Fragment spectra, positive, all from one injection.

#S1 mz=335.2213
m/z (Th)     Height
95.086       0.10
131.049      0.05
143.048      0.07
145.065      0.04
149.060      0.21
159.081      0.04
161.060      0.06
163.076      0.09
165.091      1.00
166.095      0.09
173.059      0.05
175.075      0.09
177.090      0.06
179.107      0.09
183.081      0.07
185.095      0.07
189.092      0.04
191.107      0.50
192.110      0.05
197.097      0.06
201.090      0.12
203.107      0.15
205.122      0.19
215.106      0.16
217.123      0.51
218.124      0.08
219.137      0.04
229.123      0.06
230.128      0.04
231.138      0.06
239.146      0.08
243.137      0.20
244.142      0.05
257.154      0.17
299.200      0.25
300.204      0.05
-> Ion formula probably C20H31O4+. Observed at 6.3 min.
Peak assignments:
95.086: C7H11+
131.049: C9H7O+
143.048: C10H7O+ (C10H24O3 lost)
145.065: C10H9O+ (C10H22O3 lost)
149.060: C9H9O2+ (C11H22O2 lost)
159.081: C11H11O+ (C9H20O3 lost)
161.060: C10H9O2+ (C10H22O2 lost)
163.076: C10H11O2+ (C10H20O2 lost)
165.091: C10H13O2+ (C10H18O2 lost)
173.059: C11H9O2+ (C9H22O2 lost)
175.075: C11H11O2+ (C9H20O2 lost)
179.107: C11H15O2+ (C9H16O2 lost)
183.081: C13H11O+ (C7H20O3 lost)
191.107: C12H15O2+ (C8H16O2 lost)
203.107: C13H15O2+ (C7H16O2 lost)
205.122: C13H17O2+ (C7H14O2 lost)
217.123: C14H17O2+ (C6H14O2 lost)
219.137: C14H19O2+ (C6H12O2 lost)
231.138: C15H19O2+ (C5H12O2 lost)
257.154: C17H21O2+ (C3H10O2 lost)
299.200: C20H27O2+ (2 H2O lost)

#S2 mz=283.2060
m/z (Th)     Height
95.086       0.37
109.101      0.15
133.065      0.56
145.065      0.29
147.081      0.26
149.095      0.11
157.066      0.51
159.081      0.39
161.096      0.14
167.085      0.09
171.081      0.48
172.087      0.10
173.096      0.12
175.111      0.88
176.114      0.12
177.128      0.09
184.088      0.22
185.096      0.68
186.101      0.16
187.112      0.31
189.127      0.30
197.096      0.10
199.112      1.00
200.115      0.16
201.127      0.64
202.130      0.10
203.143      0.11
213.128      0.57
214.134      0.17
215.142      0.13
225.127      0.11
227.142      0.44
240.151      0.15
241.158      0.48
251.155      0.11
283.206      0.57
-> The ion is C20H27O+. Likely class: Prenol lipids. Observed at 6.0 min.
Peak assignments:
95.086: C7H11+ (C13H16O lost)
109.101: C8H13+ (C12H14O lost)
133.065: C9H9O+ (C11H18 lost)
145.065: C10H9O+ (C10H18 lost)
147.081: C10H11O+ (C10H16 lost)
157.066: C11H9O+ (C9H18 lost)
159.081: C11H11O+ (C9H16 lost)
161.096: C11H13O+ (C9H14 lost)
167.085: C13H11+ (C7H16O lost)
171.081: C12H11O+ (C8H16 lost)
173.096: C12H13O+ (C8H14 lost)
175.111: C12H15O+ (C8H12 lost)
177.128: C12H17O+ (C8H10 lost)
184.088: C13H12O+•
185.096: C13H13O+ (C7H14 lost)
187.112: C13H15O+ (C7H12 lost)
189.127: C13H17O+ (C7H10 lost)
197.096: C14H13O+ (C6H14 lost)
199.112: C14H15O+ (C6H12 lost)
201.127: C14H17O+ (C6H10 lost)
203.143: C14H19O+ (C6H8 lost)
213.128: C15H17O+ (C5H10 lost)
225.127: C16H17O+ (C4H10 lost)
227.142: C16H19O+ (C4H8 lost)
240.151: C17H20O+•
241.158: C17H21O+ (C3H6 lost)
283.206: precursor

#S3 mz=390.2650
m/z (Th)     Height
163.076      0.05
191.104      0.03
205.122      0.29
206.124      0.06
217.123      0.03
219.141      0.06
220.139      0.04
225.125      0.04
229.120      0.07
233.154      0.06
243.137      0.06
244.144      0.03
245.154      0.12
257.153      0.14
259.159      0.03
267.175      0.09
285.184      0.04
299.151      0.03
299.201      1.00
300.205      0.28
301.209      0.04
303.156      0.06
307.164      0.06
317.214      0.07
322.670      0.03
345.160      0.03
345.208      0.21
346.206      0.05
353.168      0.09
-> The ion is C23H36NO4+. Observed at 6.9 min.
Peak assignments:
163.076: C10H11O2+
205.122: C13H17O2+ (C10H19NO2 lost)
233.154: C15H21O2+ (C8H15NO2 lost)
243.137: C16H19O2+ (C7H17NO2 lost)
245.154: C16H21O2+ (C7H15NO2 lost)
257.153: C17H21O2+ (C6H15NO2 lost)
285.184: C19H25O2+ (C4H11NO2 lost)
299.201: C20H27O2+ (C3H9NO2 lost)

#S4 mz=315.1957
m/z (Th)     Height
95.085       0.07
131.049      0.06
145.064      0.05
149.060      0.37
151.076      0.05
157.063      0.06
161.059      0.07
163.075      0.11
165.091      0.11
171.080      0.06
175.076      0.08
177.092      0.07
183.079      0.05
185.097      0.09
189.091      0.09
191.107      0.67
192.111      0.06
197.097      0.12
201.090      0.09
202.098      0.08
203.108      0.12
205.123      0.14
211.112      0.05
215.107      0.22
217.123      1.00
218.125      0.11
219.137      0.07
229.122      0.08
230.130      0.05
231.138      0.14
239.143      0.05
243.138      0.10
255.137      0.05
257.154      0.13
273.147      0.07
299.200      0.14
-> The ion is C20H27O3+. Observed at 6.3 min.
Peak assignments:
95.085: C7H11+
131.049: C9H7O+ (C11H20O2 lost)
149.060: C9H9O2+ (C11H18O lost)
151.076: C9H11O2+ (C11H16O lost)
161.059: C10H9O2+ (C10H18O lost)
163.075: C10H11O2+ (C10H16O lost)
165.091: C10H13O2+ (C10H14O lost)
171.080: C12H11O+ (C8H16O2 lost)
175.076: C11H11O2+ (C9H16O lost)
185.097: C13H13O+ (C7H14O2 lost)
189.091: C12H13O2+ (C8H14O lost)
191.107: C12H15O2+ (C8H12O lost)
197.097: C14H13O+ (C6H14O2 lost)
203.108: C13H15O2+ (C7H12O lost)
205.123: C13H17O2+ (C7H10O lost)
211.112: C15H15O+ (C5H12O2 lost)
215.107: C14H15O2+ (C6H12O lost)
217.123: C14H17O2+ (C6H10O lost)
219.137: C14H19O2+ (C6H8O lost)
229.122: C15H17O2+ (C5H10O lost)
231.138: C15H19O2+ (C5H8O lost)
239.143: C17H19O+ (C3H8O2 lost)
243.138: C16H19O2+ (C4H8O lost)
255.137: C17H19O2+ (C3H8O lost)
257.154: C17H21O2+ (C3H6O lost)

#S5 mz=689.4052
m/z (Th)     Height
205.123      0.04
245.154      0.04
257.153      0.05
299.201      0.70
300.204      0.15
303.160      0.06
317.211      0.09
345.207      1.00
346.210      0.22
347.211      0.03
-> The ion is C42H57O8+. Observed at 6.9 min.
Peak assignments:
205.123: C13H17O2+
245.154: C16H21O2+
257.153: C17H21O2+
299.201: C20H27O2+
303.160: C18H23O4+
317.211: C20H29O3+
345.207: C21H29O4+

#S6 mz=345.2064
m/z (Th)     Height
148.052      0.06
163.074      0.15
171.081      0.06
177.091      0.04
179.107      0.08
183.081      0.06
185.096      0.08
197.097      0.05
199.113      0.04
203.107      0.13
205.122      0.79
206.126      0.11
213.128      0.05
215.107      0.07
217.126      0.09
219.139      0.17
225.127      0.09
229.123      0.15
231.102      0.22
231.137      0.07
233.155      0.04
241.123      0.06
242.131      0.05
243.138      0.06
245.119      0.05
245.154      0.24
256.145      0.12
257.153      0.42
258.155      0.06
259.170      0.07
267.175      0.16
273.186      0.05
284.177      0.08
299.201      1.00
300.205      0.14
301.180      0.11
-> The ion is C21H29O4+. Likely class: Prenol lipids. Observed at 6.0 min.
Peak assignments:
171.081: C12H11O+ (C9H18O3 lost)
177.091: C11H13O2+ (C10H16O2 lost)
179.107: C11H15O2+ (C10H14O2 lost)
183.081: C13H11O+ (C8H18O3 lost)
185.096: C13H13O+ (C8H16O3 lost)
203.107: C13H15O2+ (C8H14O2 lost)
205.122: C13H17O2+ (C8H12O2 lost)
213.128: C15H17O+ (C6H12O3 lost)
215.107: C14H15O2+ (C7H14O2 lost)
225.127: C16H17O+ (C5H12O3 lost)
229.123: C15H17O2+ (C6H12O2 lost)
231.102: C14H15O3+ (C7H14O lost)
231.137: C15H19O2+ (C6H10O2 lost)
241.123: C16H17O2+ (C5H12O2 lost)
243.138: C16H19O2+ (C5H10O2 lost)
245.154: C16H21O2+ (C5H8O2 lost)
256.145: C17H20O2+•
257.153: C17H21O2+ (C4H8O2 lost)
259.170: C17H23O2+ (C4H6O2 lost)
267.175: C19H23O+ (C2H6O3 lost)
299.201: C20H27O2+ (CH2O2 lost)
301.180: C19H25O3+ (C2H4O lost)

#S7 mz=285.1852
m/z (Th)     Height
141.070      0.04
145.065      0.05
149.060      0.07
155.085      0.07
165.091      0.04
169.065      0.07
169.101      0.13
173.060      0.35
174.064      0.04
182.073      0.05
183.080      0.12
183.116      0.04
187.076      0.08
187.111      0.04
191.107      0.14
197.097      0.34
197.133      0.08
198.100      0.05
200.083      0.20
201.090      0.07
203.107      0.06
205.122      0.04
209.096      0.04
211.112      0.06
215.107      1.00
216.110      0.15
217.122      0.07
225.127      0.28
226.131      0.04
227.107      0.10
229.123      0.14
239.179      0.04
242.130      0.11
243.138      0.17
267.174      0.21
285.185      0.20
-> The ion is C19H25O2+. Observed at 6.7 min.
Peak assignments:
145.065: C10H9O+ (C9H16O lost)
149.060: C9H9O2+ (C10H16 lost)
155.085: C12H11+ (C7H14O2 lost)
169.065: C12H9O+ (C7H16O lost)
169.101: C13H13+ (C6H12O2 lost)
173.060: C11H9O2+ (C8H16 lost)
183.080: C13H11O+ (C6H14O lost)
187.076: C12H11O2+ (C7H14 lost)
187.111: C13H15O+ (C6H10O lost)
191.107: C12H15O2+ (C7H10 lost)
197.097: C14H13O+ (C5H12O lost)
197.133: C15H17+ (C4H8O2 lost)
200.083: C13H12O2+•
201.090: C13H13O2+ (C6H12 lost)
203.107: C13H15O2+ (C6H10 lost)
205.122: C13H17O2+ (C6H8 lost)
211.112: C15H15O+ (C4H10O lost)
215.107: C14H15O2+ (C5H10 lost)
217.122: C14H17O2+ (C5H8 lost)
225.127: C16H17O+ (C3H8O lost)
227.107: C15H15O2+ (C4H10 lost)
229.123: C15H17O2+ (C4H8 lost)
239.179: C18H23+ (CH2O2 lost)
242.130: C16H18O2+•
243.138: C16H19O2+ (C3H6 lost)
267.174: C19H23O+ (H2O lost)
285.185: precursor

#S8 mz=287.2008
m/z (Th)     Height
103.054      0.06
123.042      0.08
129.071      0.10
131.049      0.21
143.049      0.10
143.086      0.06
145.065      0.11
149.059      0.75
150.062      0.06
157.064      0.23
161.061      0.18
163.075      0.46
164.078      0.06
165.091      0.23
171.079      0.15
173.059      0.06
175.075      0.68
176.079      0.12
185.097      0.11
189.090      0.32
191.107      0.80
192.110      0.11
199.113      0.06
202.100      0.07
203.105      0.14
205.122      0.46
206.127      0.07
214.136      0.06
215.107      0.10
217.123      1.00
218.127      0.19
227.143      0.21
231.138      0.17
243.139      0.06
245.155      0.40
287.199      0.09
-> The ion is C19H27O2+. Likely class: Prenol lipids. Observed at 7.2 min.
Peak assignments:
103.054: C8H7+ (C11H20O2 lost)
131.049: C9H7O+ (C10H20O lost)
143.049: C10H7O+ (C9H20O lost)
143.086: C11H11+ (C8H16O2 lost)
145.065: C10H9O+ (C9H18O lost)
149.059: C9H9O2+ (C10H18 lost)
157.064: C11H9O+ (C8H18O lost)
163.075: C10H11O2+ (C9H16 lost)
165.091: C10H13O2+ (C9H14 lost)
173.059: C11H9O2+ (C8H18 lost)
175.075: C11H11O2+ (C8H16 lost)
185.097: C13H13O+ (C6H14O lost)
189.090: C12H13O2+ (C7H14 lost)
191.107: C12H15O2+ (C7H12 lost)
205.122: C13H17O2+ (C6H10 lost)
215.107: C14H15O2+ (C5H12 lost)
217.123: C14H17O2+ (C5H10 lost)
227.143: C16H19O+ (C3H8O lost)
231.138: C15H19O2+ (C4H8 lost)
243.139: C16H19O2+ (C3H8 lost)
287.199: precursor

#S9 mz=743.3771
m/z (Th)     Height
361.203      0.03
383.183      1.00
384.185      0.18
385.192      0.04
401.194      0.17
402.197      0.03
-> The ion is C42H56NaO10+. Observed at 6.5 min.
Peak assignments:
383.183: C21H28NaO5+

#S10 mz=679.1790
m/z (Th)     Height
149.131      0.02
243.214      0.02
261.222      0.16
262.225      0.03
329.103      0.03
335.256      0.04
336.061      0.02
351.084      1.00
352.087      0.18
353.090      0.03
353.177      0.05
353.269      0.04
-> The ion is C36H32NaO12+. Observed at 6.4 min.
Peak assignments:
351.084: C18H16NaO6+

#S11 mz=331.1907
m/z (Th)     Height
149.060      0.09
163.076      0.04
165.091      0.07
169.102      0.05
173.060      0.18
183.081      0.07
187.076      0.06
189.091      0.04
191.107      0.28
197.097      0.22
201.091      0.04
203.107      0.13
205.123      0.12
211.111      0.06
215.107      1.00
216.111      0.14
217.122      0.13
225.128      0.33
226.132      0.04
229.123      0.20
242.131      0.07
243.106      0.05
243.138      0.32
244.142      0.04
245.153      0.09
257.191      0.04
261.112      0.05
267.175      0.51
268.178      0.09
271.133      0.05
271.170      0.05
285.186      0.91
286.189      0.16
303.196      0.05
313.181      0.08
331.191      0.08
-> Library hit: carnosol; C20H26O4; [M+H]+; CC(C)c1cc2c(c(O)c1O)C13CCCC(C)(C)C1CC2OC3=O. Class: Lipids and lipid-like molecules / Prenol lipids. Observed at 6.6 min.
Peak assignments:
149.060: C9H9O2+ (C11H18O2 lost)
165.091: C10H13O2+ (C10H14O2 lost)
169.102: C13H13+ (C7H14O4 lost)
173.060: C11H9O2+ (C9H18O2 lost)
183.081: C13H11O+ (C7H16O3 lost)
187.076: C12H11O2+ (C8H16O2 lost)
189.091: C12H13O2+ (C8H14O2 lost)
191.107: C12H15O2+ (C8H12O2 lost)
197.097: C14H13O+ (C6H14O3 lost)
201.091: C13H13O2+ (C7H14O2 lost)
203.107: C13H15O2+ (C7H12O2 lost)
205.123: C13H17O2+ (C7H10O2 lost)
211.111: C15H15O+ (C5H12O3 lost)
215.107: C14H15O2+ (C6H12O2 lost)
217.122: C14H17O2+ (C6H10O2 lost)
225.128: C16H17O+ (C4H10O3 lost)
229.123: C15H17O2+ (C5H10O2 lost)
243.138: C16H19O2+ (C4H8O2 lost)
245.153: C16H21O2+ (C4H6O2 lost)
257.191: C18H25O+ (C2H2O3 lost)
261.112: C15H17O4+ (C5H10 lost)
267.175: C19H23O+ (CH2O2 + H2O lost)
271.133: C17H19O3+ (C3H8O lost)
271.170: C18H23O2+ (C2H4O2 lost)
285.186: C19H25O2+ (CH2O2 lost)
303.196: C19H27O3+ (CO lost)
313.181: C20H25O3+ (H2O lost)
331.191: precursor

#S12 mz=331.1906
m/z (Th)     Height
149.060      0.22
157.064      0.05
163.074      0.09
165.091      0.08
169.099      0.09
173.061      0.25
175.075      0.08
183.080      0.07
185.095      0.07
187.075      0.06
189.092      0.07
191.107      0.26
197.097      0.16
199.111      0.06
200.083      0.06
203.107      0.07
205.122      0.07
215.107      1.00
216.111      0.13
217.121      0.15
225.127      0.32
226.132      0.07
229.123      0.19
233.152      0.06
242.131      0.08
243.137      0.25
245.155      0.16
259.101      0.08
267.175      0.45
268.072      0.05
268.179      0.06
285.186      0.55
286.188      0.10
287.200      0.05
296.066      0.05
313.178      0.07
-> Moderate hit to carnosol, CC(C)c1cc2c(c(O)c1O)C13CCCC(C)(C)C1CC2OC3=O; C20H26O4 as [M+H]+. The formula is firmer than the structure. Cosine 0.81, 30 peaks. Observed at 7.1 min.
Peak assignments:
149.060: C9H9O2+ (C11H18O2 lost)
165.091: C10H13O2+ (C10H14O2 lost)
175.075: C11H11O2+ (C9H16O2 lost)
183.080: C13H11O+ (C7H16O3 lost)
187.075: C12H11O2+ (C8H16O2 lost)
189.092: C12H13O2+ (C8H14O2 lost)
191.107: C12H15O2+ (C8H12O2 lost)
197.097: C14H13O+ (C6H14O3 lost)
199.111: C14H15O+ (C6H12O3 lost)
203.107: C13H15O2+ (C7H12O2 lost)
205.122: C13H17O2+ (C7H10O2 lost)
215.107: C14H15O2+ (C6H12O2 lost)
225.127: C16H17O+ (C4H10O3 lost)
229.123: C15H17O2+ (C5H10O2 lost)
267.175: C19H23O+ (CH2O2 + H2O lost)
285.186: C19H25O2+ (CH2O2 lost)

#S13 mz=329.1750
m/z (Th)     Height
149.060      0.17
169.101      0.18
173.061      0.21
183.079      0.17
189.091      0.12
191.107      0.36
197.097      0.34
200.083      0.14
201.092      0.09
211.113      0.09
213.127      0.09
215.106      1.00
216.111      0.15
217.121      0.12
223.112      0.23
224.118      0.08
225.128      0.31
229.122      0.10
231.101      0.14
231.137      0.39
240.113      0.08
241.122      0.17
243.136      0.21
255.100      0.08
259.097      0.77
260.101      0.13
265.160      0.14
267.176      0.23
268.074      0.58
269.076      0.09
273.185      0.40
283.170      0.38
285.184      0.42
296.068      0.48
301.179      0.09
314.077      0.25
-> The ion is C20H25O4+. Observed at 6.4 min.
Peak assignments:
149.060: C9H9O2+ (C11H16O2 lost)
169.101: C13H13+ (C7H12O4 lost)
183.079: C13H11O+ (C7H14O3 lost)
189.091: C12H13O2+ (C8H12O2 lost)
191.107: C12H15O2+ (C8H10O2 lost)
197.097: C14H13O+ (C6H12O3 lost)
200.083: C13H12O2+•
201.092: C13H13O2+ (C7H12O2 lost)
211.113: C15H15O+ (C5H10O3 lost)
213.127: C15H17O+ (C5H8O3 lost)
215.106: C14H15O2+ (C6H10O2 lost)
223.112: C16H15O+ (C4H10O3 lost)
225.128: C16H17O+ (C4H8O3 lost)
229.122: C15H17O2+ (C5H8O2 lost)
231.137: C15H19O2+ (C5H6O2 lost)
241.122: C16H17O2+ (C4H8O2 lost)
259.097: C15H15O4+ (C5H10 lost)
265.160: C19H21O+ (CH2O2 + H2O lost)
273.185: C18H25O2+ (C2O2 lost)
283.170: C19H23O2+ (CH2O2 lost)
285.184: C19H25O2+ (CO2 lost)
301.179: C19H25O3+ (CO lost)

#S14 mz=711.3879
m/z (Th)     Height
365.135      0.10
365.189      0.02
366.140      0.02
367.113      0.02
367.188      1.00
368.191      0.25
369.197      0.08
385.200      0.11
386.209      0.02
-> The ion is C42H56NaO8+. Likely class: Prenol lipids. Observed at 7.4 min.
Peak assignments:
365.135: C20H22NaO5+
367.188: C21H28NaO4+

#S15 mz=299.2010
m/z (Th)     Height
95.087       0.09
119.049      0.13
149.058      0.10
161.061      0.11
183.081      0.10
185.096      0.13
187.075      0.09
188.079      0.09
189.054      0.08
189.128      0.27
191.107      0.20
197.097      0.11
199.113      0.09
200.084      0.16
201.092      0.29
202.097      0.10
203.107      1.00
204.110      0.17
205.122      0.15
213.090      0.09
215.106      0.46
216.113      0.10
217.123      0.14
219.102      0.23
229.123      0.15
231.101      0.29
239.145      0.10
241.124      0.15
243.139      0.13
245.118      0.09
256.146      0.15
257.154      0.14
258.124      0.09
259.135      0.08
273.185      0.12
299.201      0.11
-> The ion is C20H27O2+. Observed at 7.1 min.
Peak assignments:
119.049: C8H7O+ (C12H20O lost)
183.081: C13H11O+ (C7H16O lost)
185.096: C13H13O+ (C7H14O lost)
187.075: C12H11O2+ (C8H16 lost)
189.128: C13H17O+ (C7H10O lost)
191.107: C12H15O2+ (C8H12 lost)
197.097: C14H13O+ (C6H14O lost)
200.084: C13H12O2+•
201.092: C13H13O2+ (C7H14 lost)
203.107: C13H15O2+ (C7H12 lost)
205.122: C13H17O2+ (C7H10 lost)
215.106: C14H15O2+ (C6H12 lost)
217.123: C14H17O2+ (C6H10 lost)
243.139: C16H19O2+ (C4H8 lost)
256.146: C17H20O2+•
257.154: C17H21O2+ (C3H6 lost)
273.185: C18H25O2+ (C2H2 lost)
299.201: precursor

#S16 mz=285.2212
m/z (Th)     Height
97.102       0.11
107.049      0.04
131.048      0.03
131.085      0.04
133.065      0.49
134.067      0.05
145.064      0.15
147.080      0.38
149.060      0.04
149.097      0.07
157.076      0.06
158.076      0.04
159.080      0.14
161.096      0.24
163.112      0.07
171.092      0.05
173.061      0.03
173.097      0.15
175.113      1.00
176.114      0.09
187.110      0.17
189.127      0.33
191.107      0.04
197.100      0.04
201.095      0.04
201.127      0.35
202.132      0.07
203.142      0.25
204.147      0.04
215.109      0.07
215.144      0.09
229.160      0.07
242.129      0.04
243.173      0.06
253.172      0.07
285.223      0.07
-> The ion is C20H29O+. Likely class: Prenol lipids. Observed at 7.4 min.
Peak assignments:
97.102: C7H13+ (C13H16O lost)
133.065: C9H9O+ (C11H20 lost)
145.064: C10H9O+ (C10H20 lost)
147.080: C10H11O+ (C10H18 lost)
159.080: C11H11O+ (C9H18 lost)
161.096: C11H13O+ (C9H16 lost)
163.112: C11H15O+ (C9H14 lost)
173.097: C12H13O+ (C8H16 lost)
175.113: C12H15O+ (C8H14 lost)
189.127: C13H17O+ (C7H12 lost)
201.127: C14H17O+ (C6H12 lost)
215.144: C15H19O+ (C5H10 lost)
285.223: precursor

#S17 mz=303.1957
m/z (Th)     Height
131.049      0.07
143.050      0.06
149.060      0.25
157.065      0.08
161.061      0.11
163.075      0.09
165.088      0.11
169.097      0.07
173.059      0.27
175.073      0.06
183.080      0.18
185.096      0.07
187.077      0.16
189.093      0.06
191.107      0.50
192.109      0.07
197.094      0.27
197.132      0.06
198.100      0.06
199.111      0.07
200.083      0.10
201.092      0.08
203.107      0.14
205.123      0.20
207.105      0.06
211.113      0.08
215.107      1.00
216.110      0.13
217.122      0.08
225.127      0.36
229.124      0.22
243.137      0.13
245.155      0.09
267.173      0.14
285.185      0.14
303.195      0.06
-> Ion C19H27O3+, likely [M+H]+ of C19H26O3; structure open. Likely class: Prenol lipids. Observed at 6.7 min.
Chance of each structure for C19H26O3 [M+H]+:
CC(C)c1cc2c(c(O)c1O)C1(C)CCCC(C)C1CC2=O, p=0.05
CC(C)c1cc2c(c(O)c1O)C1CCCC(C)(C)C1C(=O)C2, p=0.05
CC(C)c1cc2c(c(O)c1O)C13CCCC(C)(C)C1C3C2O, p=0.04
none of these, p=0.86
Peak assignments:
131.049: C9H7O+ (C10H20O2 lost)
143.050: C10H7O+ (C9H20O2 lost)
149.060: C9H9O2+ (C10H18O lost)
157.065: C11H9O+ (C8H18O2 lost)
163.075: C10H11O2+ (C9H16O lost)
173.059: C11H9O2+ (C8H18O lost)
185.096: C13H13O+ (C6H14O2 lost)
191.107: C12H15O2+ (C7H12O lost)
197.132: C15H17+ (C4H10O3 lost)
200.083: C13H12O2+•
203.107: C13H15O2+ (C6H12O lost)
205.123: C13H17O2+ (C6H10O lost)
215.107: C14H15O2+ (C5H12O lost)
217.122: C14H17O2+ (C5H10O lost)
225.127: C16H17O+ (C3H10O2 lost)
267.173: C19H23O+ (2 H2O lost)
285.185: C19H25O2+ (H2O lost)
303.195: precursor

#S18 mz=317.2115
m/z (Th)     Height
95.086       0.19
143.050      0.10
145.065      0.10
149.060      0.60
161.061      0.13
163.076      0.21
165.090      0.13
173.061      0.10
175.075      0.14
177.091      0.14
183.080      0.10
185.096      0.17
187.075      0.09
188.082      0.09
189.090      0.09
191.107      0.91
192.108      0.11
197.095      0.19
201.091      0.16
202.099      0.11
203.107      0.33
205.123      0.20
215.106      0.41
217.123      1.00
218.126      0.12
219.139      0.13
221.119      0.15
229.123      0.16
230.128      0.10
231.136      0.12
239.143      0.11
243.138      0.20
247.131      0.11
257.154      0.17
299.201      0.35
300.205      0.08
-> The ion is C20H29O3+. Likely class: Prenol lipids. Observed at 6.3 min.
Peak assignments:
95.086: C7H11+
143.050: C10H7O+ (C10H22O2 lost)
145.065: C10H9O+ (C10H20O2 lost)
149.060: C9H9O2+ (C11H20O lost)
161.061: C10H9O2+ (C10H20O lost)
163.076: C10H11O2+ (C10H18O lost)
165.090: C10H13O2+ (C10H16O lost)
175.075: C11H11O2+ (C9H18O lost)
177.091: C11H13O2+ (C9H16O lost)
185.096: C13H13O+ (C7H16O2 lost)
187.075: C12H11O2+ (C8H18O lost)
191.107: C12H15O2+ (C8H14O lost)
201.091: C13H13O2+ (C7H16O lost)
202.099: C13H14O2+•
203.107: C13H15O2+ (C7H14O lost)
215.106: C14H15O2+ (C6H14O lost)
217.123: C14H17O2+ (C6H12O lost)
229.123: C15H17O2+ (C5H12O lost)
239.143: C17H19O+ (C3H10O2 lost)
243.138: C16H19O2+ (C4H10O lost)
257.154: C17H21O2+ (C3H8O lost)
299.201: C20H27O2+ (H2O lost)

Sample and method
Source given for the study: food metagenome
Acquired on: maXis
Study design: Untargeted LC-MS/MS foodomics survey of many different foods (plants, meats, fish, teas, nuts) extracted with ethanol. Each sample is a different food item, so the design is a catalogue of food types rather than an intervention.
Method: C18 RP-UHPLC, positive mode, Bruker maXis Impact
Material: sage
Food type: Sage
Extract: ethanol
Setting: food
Title: GFOP - Food subset - Ion Identity Networking
MassIVE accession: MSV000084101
